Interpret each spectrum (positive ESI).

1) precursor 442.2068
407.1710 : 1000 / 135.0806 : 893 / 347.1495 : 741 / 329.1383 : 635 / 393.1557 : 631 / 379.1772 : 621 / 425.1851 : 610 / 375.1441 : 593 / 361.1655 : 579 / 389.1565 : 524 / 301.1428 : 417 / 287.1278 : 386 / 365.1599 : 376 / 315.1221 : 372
The ion is C21H32NO9+. Elutes at 6.4 min.
Peak formulas, by exact mass: m/z 135.0806 C9H11O+ | m/z 301.1428 C18H21O4+ (loss of C3H11NO5) | m/z 315.1221 C18H19O5+ (loss of C3H13NO4) | m/z 329.1383 C19H21O5+ (loss of C2H11NO4) | m/z 347.1495 C19H23O6+ (loss of C2H9NO3) | m/z 361.1655 C20H25O6+ (loss of CH7NO3) | m/z 365.1599 C19H25O7+ (loss of C2H7NO2) | m/z 375.1441 C20H23O7+ (loss of CH9NO2) | m/z 393.1557 C20H25O8+ (loss of CH7NO) | m/z 407.1710 C21H27O8+ (loss of H2O + NH3)

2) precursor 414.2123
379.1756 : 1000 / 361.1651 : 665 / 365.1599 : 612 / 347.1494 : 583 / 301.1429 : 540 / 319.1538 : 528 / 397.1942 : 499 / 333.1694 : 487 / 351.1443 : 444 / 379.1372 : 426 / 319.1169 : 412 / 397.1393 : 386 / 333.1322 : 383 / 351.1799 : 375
The ion is C20H32NO8+. Elutes at 6.5 min.
Peak formulas, by exact mass: m/z 301.1429 C18H21O4+ (loss of C2H11NO4) | m/z 319.1169 C17H19O6+ (loss of C3H13NO2) | m/z 319.1538 C18H23O5+ (loss of C2H9NO3) | m/z 333.1694 C19H25O5+ (loss of CH7NO3) | m/z 347.1494 C19H23O6+ (loss of CH9NO2) | m/z 351.1443 C18H23O7+ (loss of C2H9NO) | m/z 351.1799 C19H27O6+ (loss of CH5NO2) | m/z 361.1651 C20H25O6+ (loss of 2 H2O + NH3) | m/z 365.1599 C19H25O7+ (loss of CH7NO) | m/z 379.1756 C20H27O7+ (loss of H2O + NH3)

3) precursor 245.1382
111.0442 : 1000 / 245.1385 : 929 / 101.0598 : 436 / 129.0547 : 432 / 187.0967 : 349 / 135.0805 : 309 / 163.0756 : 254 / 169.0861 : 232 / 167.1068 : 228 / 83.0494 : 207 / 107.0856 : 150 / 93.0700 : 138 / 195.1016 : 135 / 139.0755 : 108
The ion is C12H21O5+. Elutes at 6.6 min.
Peak formulas, by exact mass: m/z 83.0494 C5H7O+ (loss of C7H14O4) | m/z 93.0700 C7H9+ (loss of C5H12O5) | m/z 101.0598 C5H9O2+ (loss of C7H12O3) | m/z 107.0856 C8H11+ (loss of C4H10O5) | m/z 111.0442 C6H7O2+ (loss of C6H14O3) | m/z 129.0547 C6H9O3+ (loss of C6H12O2) | m/z 135.0805 C9H11O+ (loss of C3H10O4) | m/z 139.0755 C8H11O2+ (loss of C4H10O3) | m/z 163.0756 C10H11O2+ (loss of C2H10O3) | m/z 167.1068 C10H15O2+ (loss of C2H6O3) | m/z 169.0861 C9H13O3+ (loss of C3H8O2) | m/z 187.0967 C9H15O4+ (loss of C3H6O) | m/z 195.1016 C11H15O3+ (loss of CH6O2) | m/z 245.1385 C12H21O5+ precursor

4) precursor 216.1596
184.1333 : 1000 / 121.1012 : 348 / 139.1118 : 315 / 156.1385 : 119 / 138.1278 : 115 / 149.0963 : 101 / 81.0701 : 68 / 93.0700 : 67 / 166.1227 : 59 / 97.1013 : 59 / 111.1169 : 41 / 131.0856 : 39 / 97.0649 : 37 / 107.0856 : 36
Ion C11H22NO3+, likely [M+H]+ of C11H21NO3; structure open. Class: Fatty Acyls. Elutes at 6.6 min.
Peak formulas, by exact mass: m/z 81.0701 C6H9+ (loss of C5H13NO3) | m/z 93.0700 C7H9+ (loss of C4H13NO3) | m/z 97.1013 C7H13+ (loss of C4H9NO3) | m/z 111.1169 C8H15+ (loss of C3H7NO3) | m/z 121.1012 C9H13+ (loss of C2H9NO3) | m/z 138.1278 C9H16N+ (loss of C2H6O3) | m/z 139.1118 C9H15O+ (loss of C2H7NO2) | m/z 149.0963 C10H13O+ (loss of CH9NO2) | m/z 156.1385 C9H18NO+ (loss of C2H4O2) | m/z 166.1227 C10H16NO+ (loss of CH6O2) | m/z 184.1333 C10H18NO2+ (loss of CH4O)

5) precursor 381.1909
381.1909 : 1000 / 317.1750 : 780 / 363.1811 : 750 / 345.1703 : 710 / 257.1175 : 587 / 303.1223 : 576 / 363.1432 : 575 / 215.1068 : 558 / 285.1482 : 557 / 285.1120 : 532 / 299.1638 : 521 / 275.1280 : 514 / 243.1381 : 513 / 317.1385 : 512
Ion C20H29O7+, likely [M+H]+ of C20H28O7; structure open. Elutes at 6.6 min.
Peak formulas, by exact mass: m/z 215.1068 C14H15O2+ (loss of C6H14O5) | m/z 243.1381 C16H19O2+ (loss of C4H10O5) | m/z 275.1280 C16H19O4+ (loss of C4H10O3) | m/z 285.1120 C17H17O4+ (loss of C3H12O3) | m/z 285.1482 C18H21O3+ (loss of C2H8O4) | m/z 299.1638 C19H23O3+ (loss of CH6O4) | m/z 303.1223 C17H19O5+ (loss of C3H10O2) | m/z 317.1385 C18H21O5+ (loss of C2H8O2) | m/z 317.1750 C19H25O4+ (loss of CH2O2 + H2O) | m/z 345.1703 C20H25O5+ (loss of 2 H2O) | m/z 363.1811 C20H27O6+ (loss of H2O) | m/z 381.1909 C20H29O7+ precursor

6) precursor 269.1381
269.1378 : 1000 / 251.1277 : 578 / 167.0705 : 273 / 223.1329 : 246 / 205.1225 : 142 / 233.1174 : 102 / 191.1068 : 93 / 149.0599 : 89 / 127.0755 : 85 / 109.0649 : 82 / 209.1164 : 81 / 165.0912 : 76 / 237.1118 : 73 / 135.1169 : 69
The ion is C14H21O5+. Elutes at 6.6 min.
Peak formulas, by exact mass: m/z 109.0649 C7H9O+ (loss of C7H12O4) | m/z 127.0755 C7H11O2+ (loss of C7H10O3) | m/z 135.1169 C10H15+ (loss of C4H6O5) | m/z 149.0599 C9H9O2+ (loss of C5H12O3) | m/z 165.0912 C10H13O2+ (loss of C4H8O3) | m/z 167.0705 C9H11O3+ (loss of C5H10O2) | m/z 191.1068 C12H15O2+ (loss of C2H6O3) | m/z 205.1225 C13H17O2+ (loss of CH2O2 + H2O) | m/z 223.1329 C13H19O3+ (loss of CH2O2) | m/z 233.1174 C14H17O3+ (loss of 2 H2O) | m/z 237.1118 C13H17O4+ (loss of CH4O) | m/z 251.1277 C14H19O4+ (loss of H2O) | m/z 269.1378 C14H21O5+ precursor

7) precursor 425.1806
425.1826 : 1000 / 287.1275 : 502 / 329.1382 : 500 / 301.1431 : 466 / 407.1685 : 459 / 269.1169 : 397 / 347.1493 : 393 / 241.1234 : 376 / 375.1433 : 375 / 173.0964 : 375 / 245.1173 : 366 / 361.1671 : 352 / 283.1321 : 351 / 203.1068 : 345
The ion is C21H29O9+. Elutes at 6.7 min.
Peak formulas, by exact mass: m/z 173.0964 C12H13O+ | m/z 203.1068 C13H15O2+ | m/z 241.1234 C16H17O2+ (loss of C5H12O7) | m/z 245.1173 C15H17O3+ (loss of C6H12O6) | m/z 283.1321 C18H19O3+ (loss of C3H10O6) | m/z 287.1275 C17H19O4+ (loss of C4H10O5) | m/z 301.1431 C18H21O4+ (loss of C3H8O5) | m/z 329.1382 C19H21O5+ (loss of C2H8O4) | m/z 347.1493 C19H23O6+ (loss of C2H6O3) | m/z 375.1433 C20H23O7+ (loss of CH6O2) | m/z 425.1826 C21H29O9+ precursor

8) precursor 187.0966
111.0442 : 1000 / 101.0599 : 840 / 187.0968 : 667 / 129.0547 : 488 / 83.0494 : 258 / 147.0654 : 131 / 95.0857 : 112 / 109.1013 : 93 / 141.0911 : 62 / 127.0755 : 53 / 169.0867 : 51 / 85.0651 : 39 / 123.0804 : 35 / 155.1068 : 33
The ion is C9H15O4+. Elutes at 6.7 min.
Peak formulas, by exact mass: m/z 83.0494 C5H7O+ (loss of C4H8O3) | m/z 95.0857 C7H11+ (loss of C2H4O4) | m/z 101.0599 C5H9O2+ (loss of C4H6O2) | m/z 109.1013 C8H13+ (loss of CH2O4) | m/z 111.0442 C6H7O2+ (loss of C3H8O2) | m/z 127.0755 C7H11O2+ (loss of C2H4O2) | m/z 129.0547 C6H9O3+ (loss of C3H6O) | m/z 141.0911 C8H13O2+ (loss of CH2O2) | m/z 147.0654 C6H11O4+ (loss of C3H4) | m/z 169.0867 C9H13O3+ (loss of H2O) | m/z 187.0968 C9H15O4+ precursor

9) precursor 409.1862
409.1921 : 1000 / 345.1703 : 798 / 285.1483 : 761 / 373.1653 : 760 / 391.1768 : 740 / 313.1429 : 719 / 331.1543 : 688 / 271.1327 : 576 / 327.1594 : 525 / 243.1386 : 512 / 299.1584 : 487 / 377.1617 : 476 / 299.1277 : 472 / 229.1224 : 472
Not annotated. Elutes at 6.7 min.

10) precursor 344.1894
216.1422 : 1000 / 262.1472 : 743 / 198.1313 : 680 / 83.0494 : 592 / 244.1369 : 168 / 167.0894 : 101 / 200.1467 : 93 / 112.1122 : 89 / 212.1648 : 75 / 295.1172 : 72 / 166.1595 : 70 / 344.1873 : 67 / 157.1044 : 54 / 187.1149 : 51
Ion C17H30NO4S+, likely [M+H]+ of C17H29NO4S; structure open. Elutes at 6.8 min.
Peak formulas, by exact mass: m/z 83.0494 C5H7O+ | m/z 112.1122 C7H14N+ | m/z 157.1044 C9H17S+ (loss of C8H13NO4) | m/z 166.1595 C11H20N+ (loss of C6H10O4S) | m/z 167.0894 C10H15S+ (loss of C7H15NO4) | m/z 187.1149 C10H19OS+ (loss of C7H11NO3) | m/z 198.1313 C11H20NS+ (loss of C6H10O4) | m/z 200.1467 C11H22NS+ (loss of C6H8O4) | m/z 212.1648 C12H22NO2+ (loss of C5H8O2S) | m/z 216.1422 C11H22NOS+ (loss of C6H8O3) | m/z 244.1369 C12H22NO2S+ (loss of C5H8O2) | m/z 262.1472 C12H24NO3S+ (loss of C5H6O) | m/z 344.1873 C17H30NO4S+ precursor

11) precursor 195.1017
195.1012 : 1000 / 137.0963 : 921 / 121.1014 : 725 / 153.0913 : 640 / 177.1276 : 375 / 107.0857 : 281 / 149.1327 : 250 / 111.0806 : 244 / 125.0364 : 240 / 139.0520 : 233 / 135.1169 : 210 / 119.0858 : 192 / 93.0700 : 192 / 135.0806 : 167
The ion is C11H15O3+. Elutes at 6.8 min.
Peak formulas, by exact mass: m/z 93.0700 C7H9+ (loss of C4H6O3) | m/z 107.0857 C8H11+ (loss of C3H4O3) | m/z 111.0806 C7H11O+ (loss of C4H4O2) | m/z 119.0858 C9H11+ (loss of C2H4O3) | m/z 121.1014 C9H13+ (loss of C2H2O3) | m/z 135.0806 C9H11O+ (loss of C2H4O2) | m/z 137.0963 C9H13O+ (loss of C2H2O2) | m/z 153.0913 C9H13O2+ (loss of C2H2O) | m/z 195.1012 C11H15O3+ precursor

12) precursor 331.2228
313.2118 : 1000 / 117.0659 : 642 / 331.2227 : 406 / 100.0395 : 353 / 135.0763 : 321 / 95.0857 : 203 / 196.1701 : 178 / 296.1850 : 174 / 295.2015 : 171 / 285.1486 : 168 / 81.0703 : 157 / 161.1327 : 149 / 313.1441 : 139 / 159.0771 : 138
Ion C16H31N2O5+, likely [M+H]+ of C16H30N2O5; structure open. Class: Carboxylic acids and derivatives. Elutes at 6.8 min.
Peak formulas, by exact mass: m/z 81.0703 C6H9+ | m/z 95.0857 C7H11+ | m/z 100.0395 C4H6NO2+ | m/z 117.0659 C4H9N2O2+ | m/z 135.0763 C4H11N2O3+ (loss of C12H20O2) | m/z 159.0771 C6H11N2O3+ (loss of C10H20O2) | m/z 161.1327 C12H17+ (loss of C4H14N2O5) | m/z 196.1701 C12H22NO+ (loss of C4H9NO4) | m/z 295.2015 C16H27N2O3+ (loss of 2 H2O) | m/z 296.1850 C16H26NO4+ (loss of H2O + NH3) | m/z 313.2118 C16H29N2O4+ (loss of H2O) | m/z 331.2227 C16H31N2O5+ precursor

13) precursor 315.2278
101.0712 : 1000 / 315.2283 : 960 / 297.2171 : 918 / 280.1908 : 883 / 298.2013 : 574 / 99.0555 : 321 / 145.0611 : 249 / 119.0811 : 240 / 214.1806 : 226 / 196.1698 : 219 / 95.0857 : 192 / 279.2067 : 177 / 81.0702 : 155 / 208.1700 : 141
Ion C16H31N2O4+, likely [M+H]+ of C16H30N2O4; structure open. Elutes at 6.8 min.
Ranked candidates for C16H30N2O4 [M+H]+: CCCCCCC=CCC(O)CC(=O)NC(CCN)C(=O)O (in silico): 17% | not listed: 83%
Peak formulas, by exact mass: m/z 81.0702 C6H9+ | m/z 95.0857 C7H11+ | m/z 99.0555 C4H7N2O+ | m/z 101.0712 C4H9N2O+ | m/z 119.0811 C4H11N2O2+ (loss of C12H20O2) | m/z 145.0611 C5H9N2O3+ (loss of C11H22O) | m/z 196.1698 C12H22NO+ (loss of C4H9NO3) | m/z 208.1700 C13H22NO+ (loss of C3H9NO3) | m/z 214.1806 C12H24NO2+ (loss of C4H7NO2) | m/z 279.2067 C16H27N2O2+ (loss of 2 H2O) | m/z 280.1908 C16H26NO3+ (loss of H2O + NH3) | m/z 297.2171 C16H29N2O3+ (loss of H2O) | m/z 298.2013 C16H28NO4+ (loss of NH3) | m/z 315.2283 C16H31N2O4+ precursor

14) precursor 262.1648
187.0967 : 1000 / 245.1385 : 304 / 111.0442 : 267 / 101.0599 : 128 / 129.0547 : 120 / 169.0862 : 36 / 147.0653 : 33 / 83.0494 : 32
Ion C12H24NO5+, likely [M+NH4]+ of C12H20O5; structure open. Elutes at 6.8 min.
Peak formulas, by exact mass: m/z 101.0599 C5H9O2+ (loss of C7H15NO3) | m/z 111.0442 C6H7O2+ (loss of C6H17NO3) | m/z 129.0547 C6H9O3+ (loss of C6H15NO2) | m/z 187.0967 C9H15O4+ (loss of C3H9NO) | m/z 245.1385 C12H21O5+ (loss of NH3)

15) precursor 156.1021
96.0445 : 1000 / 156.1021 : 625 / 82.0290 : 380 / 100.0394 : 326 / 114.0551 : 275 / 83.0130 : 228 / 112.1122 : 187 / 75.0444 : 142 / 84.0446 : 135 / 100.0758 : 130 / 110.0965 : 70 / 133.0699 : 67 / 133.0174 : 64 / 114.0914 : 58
The ion is C8H14NO2+. May be an in-source fragment. Elutes at 6.8 min.
Peak formulas, by exact mass: m/z 75.0444 C3H7O2+ (loss of C5H7N) | m/z 82.0290 C4H4NO+ (loss of C4H10O) | m/z 83.0130 C4H3O2+ (loss of C4H11N) | m/z 84.0446 C4H6NO+ (loss of C4H8O) | m/z 96.0445 C5H6NO+ (loss of C3H8O) | m/z 100.0394 C4H6NO2+ (loss of C4H8) | m/z 100.0758 C5H10NO+ (loss of C3H4O) | m/z 110.0965 C7H12N+ (loss of CH2O2) | m/z 112.1122 C7H14N+ (loss of CO2) | m/z 114.0551 C5H8NO2+ (loss of C3H6) | m/z 114.0914 C6H12NO+ (loss of C2H2O) | m/z 156.1021 C8H14NO2+ precursor

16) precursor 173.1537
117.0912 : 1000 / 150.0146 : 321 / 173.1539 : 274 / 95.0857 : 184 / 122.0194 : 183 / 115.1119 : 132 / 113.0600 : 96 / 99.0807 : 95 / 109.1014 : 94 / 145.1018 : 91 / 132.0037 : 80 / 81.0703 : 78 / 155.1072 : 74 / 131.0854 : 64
Ion C10H21O2+, likely [M+H]+ of C10H20O2; structure open. Elutes at 6.9 min.
Peak formulas, by exact mass: m/z 81.0703 C6H9+ (loss of C4H12O2) | m/z 95.0857 C7H11+ (loss of C3H10O2) | m/z 99.0807 C6H11O+ (loss of C4H10O) | m/z 109.1014 C8H13+ (loss of C2H8O2) | m/z 115.1119 C7H15O+ (loss of C3H6O) | m/z 117.0912 C6H13O2+ (loss of C4H8) | m/z 173.1539 C10H21O2+ precursor

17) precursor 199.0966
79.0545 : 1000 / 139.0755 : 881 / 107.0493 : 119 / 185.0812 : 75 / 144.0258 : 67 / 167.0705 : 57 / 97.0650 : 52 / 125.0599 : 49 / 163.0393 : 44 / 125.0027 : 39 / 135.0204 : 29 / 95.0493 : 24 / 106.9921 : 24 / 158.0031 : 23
Ion C10H15O4+, likely [M+H]+ of C10H14O4; structure open. Elutes at 6.9 min.
Ranked candidates for C10H14O4 [M+H]+: dimethyl (1S,2R)-cyclohex-4-ene-1,2-dicarboxylate, COC(=O)C1CC=CCC1C(=O)OC: 21% | methyl 2-acetyloxycyclohex-3-ene-1-carboxylate, COC(=O)C1CCC=CC1OC(C)=O: 10% | dimethyl cyclohex-3-ene-1,1-dicarboxylate, COC(=O)C1(C(=O)OC)CC=CCC1: 3% | not listed: 66%
Peak formulas, by exact mass: m/z 79.0545 C6H7+ (loss of C4H8O4) | m/z 97.0650 C6H9O+ (loss of C4H6O3) | m/z 107.0493 C7H7O+ (loss of C3H8O3) | m/z 125.0599 C7H9O2+ (loss of C3H6O2) | m/z 139.0755 C8H11O2+ (loss of C2H4O2) | m/z 167.0705 C9H11O3+ (loss of CH4O) | m/z 185.0812 C9H13O4+ (loss of CH2)

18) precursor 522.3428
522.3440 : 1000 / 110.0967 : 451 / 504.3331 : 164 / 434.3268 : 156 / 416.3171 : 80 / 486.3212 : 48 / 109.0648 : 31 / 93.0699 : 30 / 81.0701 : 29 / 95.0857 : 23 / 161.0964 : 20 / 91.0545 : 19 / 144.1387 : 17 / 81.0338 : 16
The ion is C29H48NO7+. Elutes at 6.9 min.
Peak formulas, by exact mass: m/z 81.0701 C6H9+ | m/z 91.0545 C7H7+ | m/z 93.0699 C7H9+ | m/z 95.0857 C7H11+ | m/z 109.0648 C7H9O+ | m/z 110.0967 C7H12N+ | m/z 161.0964 C11H13O+ | m/z 416.3171 C26H42NO3+ (loss of C3H6O4) | m/z 434.3268 C26H44NO4+ (loss of C3H4O3) | m/z 486.3212 C29H44NO5+ (loss of 2 H2O) | m/z 504.3331 C29H46NO6+ (loss of H2O) | m/z 522.3440 C29H48NO7+ precursor

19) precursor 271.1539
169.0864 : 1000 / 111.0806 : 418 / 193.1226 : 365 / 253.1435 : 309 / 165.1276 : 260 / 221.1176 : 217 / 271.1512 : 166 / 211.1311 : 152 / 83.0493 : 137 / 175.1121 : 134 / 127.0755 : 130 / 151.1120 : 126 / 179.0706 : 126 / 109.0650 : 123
The ion is C14H23O5+. Elutes at 7.0 min.
Peak formulas, by exact mass: m/z 83.0493 C5H7O+ (loss of C9H16O4) | m/z 109.0650 C7H9O+ (loss of C7H14O4) | m/z 111.0806 C7H11O+ (loss of C7H12O4) | m/z 127.0755 C7H11O2+ (loss of C7H12O3) | m/z 151.1120 C10H15O+ (loss of C4H8O4) | m/z 165.1276 C11H17O+ (loss of C3H6O4) | m/z 169.0864 C9H13O3+ (loss of C5H10O2) | m/z 175.1121 C12H15O+ (loss of C2H8O4) | m/z 193.1226 C12H17O2+ (loss of C2H6O3) | m/z 221.1176 C13H17O3+ (loss of CH6O2) | m/z 253.1435 C14H21O4+ (loss of H2O) | m/z 271.1512 C14H23O5+ precursor

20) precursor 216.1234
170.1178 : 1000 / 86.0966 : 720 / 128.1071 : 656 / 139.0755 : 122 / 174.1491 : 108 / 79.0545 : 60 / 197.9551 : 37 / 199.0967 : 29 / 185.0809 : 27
Ion C10H18NO4+, likely [M+H]+ of C10H17NO4; structure open. Elutes at 7.0 min.
Ranked candidates for C10H17NO4 [M+H]+: CCC(C)C(C(=O)O)N(C(C)=O)C(C)=O (in silico): 8% | 2-(diacetylamino)-4-methylpentanoic acid, CC(=O)N(C(C)=O)C(CC(C)C)C(=O)O: 5% | not listed: 87%
Peak formulas, by exact mass: m/z 79.0545 C6H7+ (loss of C4H11NO4) | m/z 86.0966 C5H12N+ (loss of C5H6O4) | m/z 128.1071 C7H14NO+ (loss of C3H4O3) | m/z 139.0755 C8H11O2+ (loss of C2H7NO2) | m/z 170.1178 C9H16NO2+ (loss of CH2O2)

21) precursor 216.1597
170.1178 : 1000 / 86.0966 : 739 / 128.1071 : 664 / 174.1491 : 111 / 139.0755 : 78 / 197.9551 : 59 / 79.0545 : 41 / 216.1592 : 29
Ethyl 3-(N-butylacetamido)propionate, CCCCN(CCC(=O)OCC)C(C)=O; C11H21NO3, [M+H]+. No standard was run. Class: Carboxylic acids and derivatives. Elutes at 7.0 min.
Ranked candidates for C11H21NO3 [M+H]+: Ethyl 3-(N-butylacetamido)propionate, CCCCN(CCC(=O)OCC)C(C)=O: 96% | not listed: 4%
Peak formulas, by exact mass: m/z 79.0545 C6H7+ (loss of C5H15NO3) | m/z 86.0966 C5H12N+ (loss of C6H10O3) | m/z 128.1071 C7H14NO+ (loss of C4H8O2) | m/z 139.0755 C8H11O2+ (loss of C3H11NO) | m/z 170.1178 C9H16NO2+ (loss of C2H6O) | m/z 174.1491 C9H20NO2+ (loss of C2H2O) | m/z 216.1592 C11H22NO3+ precursor

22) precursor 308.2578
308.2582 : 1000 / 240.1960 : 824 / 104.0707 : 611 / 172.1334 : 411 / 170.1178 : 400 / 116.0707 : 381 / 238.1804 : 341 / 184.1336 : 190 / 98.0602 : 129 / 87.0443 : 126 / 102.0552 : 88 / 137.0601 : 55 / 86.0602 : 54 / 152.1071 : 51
The ion is C19H34NO2+. Elutes at 7.0 min.
Peak formulas, by exact mass: m/z 86.0602 C4H8NO+ | m/z 87.0443 C4H7O2+ | m/z 98.0602 C5H8NO+ | m/z 102.0552 C4H8NO2+ | m/z 104.0707 C4H10NO2+ | m/z 116.0707 C5H10NO2+ (loss of C14H24) | m/z 137.0601 C8H9O2+ (loss of C11H25N) | m/z 152.1071 C9H14NO+ (loss of C10H20O) | m/z 170.1178 C9H16NO2+ (loss of C10H18) | m/z 172.1334 C9H18NO2+ (loss of C10H16) | m/z 184.1336 C10H18NO2+ (loss of C9H16) | m/z 238.1804 C14H24NO2+ (loss of C5H10) | m/z 240.1960 C14H26NO2+ (loss of C5H8) | m/z 308.2582 C19H34NO2+ precursor

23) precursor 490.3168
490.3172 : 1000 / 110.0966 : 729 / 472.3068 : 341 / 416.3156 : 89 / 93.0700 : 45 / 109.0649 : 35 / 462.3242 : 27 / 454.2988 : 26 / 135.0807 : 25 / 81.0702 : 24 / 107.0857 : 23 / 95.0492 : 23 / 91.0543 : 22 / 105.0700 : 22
The ion is C28H44NO6+. Elutes at 7.0 min.
Peak formulas, by exact mass: m/z 93.0700 C7H9+ | m/z 109.0649 C7H9O+ | m/z 110.0966 C7H12N+ | m/z 416.3156 C26H42NO3+ (loss of C2H2O3) | m/z 472.3068 C28H42NO5+ (loss of H2O) | m/z 490.3172 C28H44NO6+ precursor

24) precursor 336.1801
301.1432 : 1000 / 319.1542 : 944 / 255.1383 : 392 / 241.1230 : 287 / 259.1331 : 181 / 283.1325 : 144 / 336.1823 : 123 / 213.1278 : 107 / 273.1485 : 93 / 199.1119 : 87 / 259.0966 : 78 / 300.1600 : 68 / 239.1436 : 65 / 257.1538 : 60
The ion is C18H26NO5+. Elutes at 7.1 min.
Peak formulas, by exact mass: m/z 199.1119 C14H15O+ (loss of C4H11NO4) | m/z 213.1278 C15H17O+ (loss of C3H9NO4) | m/z 239.1436 C17H19O+ (loss of CH7NO4) | m/z 241.1230 C16H17O2+ (loss of C2H9NO3) | m/z 255.1383 C17H19O2+ (loss of CH7NO3) | m/z 257.1538 C17H21O2+ (loss of CH5NO3) | m/z 259.0966 C15H15O4+ (loss of C3H11NO) | m/z 259.1331 C16H19O3+ (loss of C2H7NO2) | m/z 273.1485 C17H21O3+ (loss of CH5NO2) | m/z 283.1325 C18H19O3+ (loss of 2 H2O + NH3) | m/z 300.1600 C18H22NO3+ (loss of 2 H2O) | m/z 301.1432 C18H21O4+ (loss of H2O + NH3) | m/z 319.1542 C18H23O5+ (loss of NH3) | m/z 336.1823 C18H26NO5+ precursor

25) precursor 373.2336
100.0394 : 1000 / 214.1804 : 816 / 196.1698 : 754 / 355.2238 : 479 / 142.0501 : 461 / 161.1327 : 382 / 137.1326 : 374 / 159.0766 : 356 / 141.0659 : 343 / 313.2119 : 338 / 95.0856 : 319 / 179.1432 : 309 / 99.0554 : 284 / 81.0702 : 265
Ion C18H33N2O6+, likely [M+H]+ of C18H32N2O6; structure open. Elutes at 7.1 min.
Peak formulas, by exact mass: m/z 81.0702 C6H9+ | m/z 95.0856 C7H11+ | m/z 99.0554 C4H7N2O+ | m/z 100.0394 C4H6NO2+ | m/z 137.1326 C10H17+ | m/z 141.0659 C6H9N2O2+ | m/z 142.0501 C6H8NO3+ | m/z 159.0766 C6H11N2O3+ | m/z 161.1327 C12H17+ | m/z 179.1432 C12H19O+ (loss of C6H14N2O5) | m/z 196.1698 C12H22NO+ (loss of C6H11NO5) | m/z 214.1804 C12H24NO2+ (loss of C6H9NO4) | m/z 313.2119 C16H29N2O4+ (loss of C2H4O2) | m/z 355.2238 C18H31N2O5+ (loss of H2O)

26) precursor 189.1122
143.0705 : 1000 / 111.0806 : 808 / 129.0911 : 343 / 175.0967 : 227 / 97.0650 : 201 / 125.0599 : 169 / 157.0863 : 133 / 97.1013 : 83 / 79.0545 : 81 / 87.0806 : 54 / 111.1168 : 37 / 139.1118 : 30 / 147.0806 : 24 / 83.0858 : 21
The ion is C9H17O4+. Elutes at 7.1 min.
Peak formulas, by exact mass: m/z 79.0545 C6H7+ (loss of C3H10O4) | m/z 87.0806 C5H11O+ (loss of C4H6O3) | m/z 97.0650 C6H9O+ (loss of C3H8O3) | m/z 97.1013 C7H13+ (loss of C2H4O4) | m/z 111.0806 C7H11O+ (loss of C2H6O3) | m/z 125.0599 C7H9O2+ (loss of C2H8O2) | m/z 129.0911 C7H13O2+ (loss of C2H4O2) | m/z 143.0705 C7H11O3+ (loss of C2H6O) | m/z 157.0863 C8H13O3+ (loss of CH4O) | m/z 175.0967 C8H15O4+ (loss of CH2)

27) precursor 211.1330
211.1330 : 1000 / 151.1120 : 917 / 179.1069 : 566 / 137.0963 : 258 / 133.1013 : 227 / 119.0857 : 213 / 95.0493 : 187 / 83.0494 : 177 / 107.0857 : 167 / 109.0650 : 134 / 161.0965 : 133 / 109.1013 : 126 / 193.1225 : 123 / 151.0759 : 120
The ion is C12H19O3+. Elutes at 7.1 min.
Peak formulas, by exact mass: m/z 83.0494 C5H7O+ (loss of C7H12O2) | m/z 95.0493 C6H7O+ (loss of C6H12O2) | m/z 107.0857 C8H11+ (loss of C4H8O3) | m/z 109.0650 C7H9O+ (loss of C5H10O2) | m/z 109.1013 C8H13+ (loss of C4H6O3) | m/z 119.0857 C9H11+ (loss of C3H8O3) | m/z 133.1013 C10H13+ (loss of C2H6O3) | m/z 137.0963 C9H13O+ (loss of C3H6O2) | m/z 151.0759 C9H11O2+ (loss of C3H8O) | m/z 151.1120 C10H15O+ (loss of C2H4O2) | m/z 161.0965 C11H13O+ (loss of CH6O2) | m/z 179.1069 C11H15O2+ (loss of CH4O) | m/z 193.1225 C12H17O2+ (loss of H2O) | m/z 211.1330 C12H19O3+ precursor

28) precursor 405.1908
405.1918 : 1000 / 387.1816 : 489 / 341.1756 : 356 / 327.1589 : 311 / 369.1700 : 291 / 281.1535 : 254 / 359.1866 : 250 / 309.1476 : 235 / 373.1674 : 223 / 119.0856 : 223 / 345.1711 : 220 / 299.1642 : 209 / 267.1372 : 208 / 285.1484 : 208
The ion is C22H29O7+. Elutes at 7.2 min.
Peak formulas, by exact mass: m/z 119.0856 C9H11+ | m/z 281.1535 C19H21O2+ (loss of C3H8O5) | m/z 285.1484 C18H21O3+ (loss of C4H8O4) | m/z 299.1642 C19H23O3+ (loss of C3H6O4) | m/z 327.1589 C20H23O4+ (loss of C2H6O3) | m/z 341.1756 C21H25O4+ (loss of CH2O2 + H2O) | m/z 345.1711 C20H25O5+ (loss of C2H4O2) | m/z 359.1866 C21H27O5+ (loss of CH2O2) | m/z 369.1700 C22H25O5+ (loss of 2 H2O) | m/z 387.1816 C22H27O6+ (loss of H2O) | m/z 405.1918 C22H29O7+ precursor

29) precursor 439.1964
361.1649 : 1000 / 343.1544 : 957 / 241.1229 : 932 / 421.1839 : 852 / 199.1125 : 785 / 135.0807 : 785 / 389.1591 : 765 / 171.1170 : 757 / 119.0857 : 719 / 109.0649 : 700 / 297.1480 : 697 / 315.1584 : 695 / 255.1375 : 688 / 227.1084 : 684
No annotation. Elutes at 7.2 min.

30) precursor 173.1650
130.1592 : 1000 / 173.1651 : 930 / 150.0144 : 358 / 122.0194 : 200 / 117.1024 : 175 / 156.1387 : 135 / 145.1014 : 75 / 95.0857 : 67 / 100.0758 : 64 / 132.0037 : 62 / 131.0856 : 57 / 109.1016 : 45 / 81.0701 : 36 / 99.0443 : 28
Ion C9H21N2O+, likely [M+H]+ of C9H20N2O; structure open. Class: Organic carbonic acids and derivatives. Elutes at 7.3 min.
Ranked candidates for C9H20N2O [M+H]+: 1,1-dibutylurea, CCCCN(CCCC)C(N)=O: 37% | not listed: 63%
Peak formulas, by exact mass: m/z 95.0857 C7H11+ (loss of C2H10N2O) | m/z 100.0758 C5H10NO+ (loss of C4H11N) | m/z 109.1016 C8H13+ (loss of CH8N2O) | m/z 117.1024 C5H13N2O+ (loss of C4H8) | m/z 130.1592 C8H20N+ (loss of HNCO) | m/z 156.1387 C9H18NO+ (loss of NH3) | m/z 173.1651 C9H21N2O+ precursor

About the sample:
Source given for the study: environmental samples
Mass spectrometer: Q-Exactive
Preparation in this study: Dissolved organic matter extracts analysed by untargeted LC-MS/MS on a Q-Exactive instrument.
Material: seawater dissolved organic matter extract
Method: Q-Exactive LC-MS/MS
Data set: DOM Scripps Pier - 02162016
